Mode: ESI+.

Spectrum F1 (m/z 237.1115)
177.0910:999[C11H13O2+ loss of C2H4O2] 237.1125:760[C13H17O4+ precursor] 149.0963:360[C10H13O+ loss of C3H4O3] 219.1380:343 135.0805:288[C9H11O+ loss of C4H6O3] 107.0859:241[C8H11+ loss of C5H6O4] 163.0755:215[C10H11O2+ loss of C3H6O2] 121.1014:214[C9H13+ loss of C4H4O4] 177.1272:211 191.1430:207
The ion is C13H17O4+. Confidence 1.00. Observed at 4.6 min.

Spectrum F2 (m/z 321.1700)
321.1691:999[C18H25O5+ precursor] 261.1125:531[C15H17O4+ loss of C3H8O] 243.1383:484[C16H19O2+ loss of C2H6O3] 289.1439:421[C17H21O4+ loss of CH4O] 201.0912:420[C13H13O2+ loss of C5H12O3] 173.0963:394[C12H13O+ loss of C6H12O4] 261.1484:391[C16H21O3+ loss of C2H4O2] 261.0763:389 229.0863:367 303.1594:366[C18H23O4+ loss of H2O]
The ion is C18H25O5+. Confidence 0.99. Observed at 4.6 min.

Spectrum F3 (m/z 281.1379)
249.1126:999[C14H17O4+ loss of CH4O] 221.1169:724[C13H17O3+ loss of C2H4O2] 189.0909:695[C12H13O2+ loss of C3H8O3] 161.0961:606[C11H13O+ loss of C4H8O4] 221.0815:479[C12H13O4+ loss of C3H8O] 203.1068:461[C13H15O2+ loss of C2H6O3] 119.0858:392[C9H11+ loss of C6H10O5] 133.1012:388[C10H13+ loss of C5H8O5] 189.0549:383 207.1014:380[C12H15O3+ loss of C3H6O2]
The ion is C15H21O5+. Confidence 1.00. Observed at 4.6 min.

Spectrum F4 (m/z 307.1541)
307.1536:999[C17H23O5+ precursor] 95.0860:740[C7H11+] 231.1378:710[C15H19O2+ loss of C2H4O3] 247.1333:699[C15H19O3+ loss of C2H4O2] 187.0755:671[C12H11O2+ loss of C5H12O3] 189.1274:663[C13H17O+ loss of C4H6O4] 215.0707:655 249.1482:628[C15H21O3+ loss of C2H2O2] 229.1221:624[C15H17O2+ loss of C2H6O3] 187.1117:595[C13H15O+ loss of C4H8O4]
The ion is C17H23O5+. Confidence 0.99. Observed at 4.6 min.

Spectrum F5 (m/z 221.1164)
161.0961:999[C11H13O+ loss of C2H4O2] 221.1170:580[C13H17O3+ precursor] 133.1013:502[C10H13+ loss of C3H4O3] 189.0911:404[C12H13O2+ loss of CH4O] 161.0598:372[C10H9O2+ loss of C3H8O] 119.0857:351[C9H11+ loss of C4H6O3] 105.0703:327[C8H9+ loss of C5H8O3] 147.0805:279[C10H11O+ loss of C3H6O2] 133.0650:270[C9H9O+ loss of C4H8O2] 175.1119:246[C12H15O+ loss of CH2O2]
The ion is C13H17O3+. Confidence 1.00. Possibly an in-source product of F3. Observed at 4.5 min.

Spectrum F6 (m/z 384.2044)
335.1490:999[C18H23O6+ loss of CH7NO] 317.1380:826[C18H21O5+ loss of CH9NO2] 289.1435:811[C17H21O4+ loss of C2H9NO3] 349.1643:749[C19H25O6+ loss of H2O + NH3] 257.1173:733[C16H17O3+ loss of C3H13NO4] 275.1281:719[C16H19O4+ loss of C3H11NO3] 307.1538:530[C17H23O5+ loss of C2H7NO2] 303.1229:514[C17H19O5+ loss of C2H11NO2] 229.1230:511 275.0916:502
Likely formula C19H26O7 ([M+NH4]+, ion C19H30NO7+). Confidence 0.96. Observed at 4.6 min.

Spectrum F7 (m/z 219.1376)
159.1168:999[C12H15+ loss of C2H4O2] 177.0910:550[C11H13O2+ loss of C3H6] 121.0649:236[C8H9O+ loss of C6H10O] 117.0701:232[C9H9+ loss of C5H10O2] 219.1378:100[C14H19O2+ precursor] 131.0856:79[C10H11+ loss of C4H8O2] 105.0702:65[C8H9+ loss of C6H10O2] 191.1065:63[C12H15O2+ loss of C2H4] 145.0648:43[C10H9O+ loss of C4H10O] 91.0547:41[C7H7+ loss of C7H12O2]
The ion is C14H19O2+. Confidence 1.00. Observed at 4.6 min.

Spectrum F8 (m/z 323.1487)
231.1014:999[C14H15O3+ loss of C3H8O3] 203.1067:669[C13H15O2+ loss of C4H8O4] 291.1232:654[C16H19O5+ loss of CH4O] 245.1178:628[C15H17O3+ loss of C2H6O3] 323.1479:625[C17H23O6+ precursor] 263.1283:595[C15H19O4+ loss of C2H4O2] 125.0599:495[C7H9O2+ loss of C10H14O4] 213.0911:383[C14H13O2+ loss of C3H10O4] 189.0910:378[C12H13O2+ loss of C5H10O4] 185.0961:373[C13H13O+ loss of C4H10O5]
The ion is C17H23O6+. Confidence 1.00. Observed at 4.5 min.

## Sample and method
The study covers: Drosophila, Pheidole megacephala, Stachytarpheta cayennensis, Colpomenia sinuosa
MS platform: Q Exactive
Run details: method: C18 reverse phase, positive mode, Q Exactive
Dataset: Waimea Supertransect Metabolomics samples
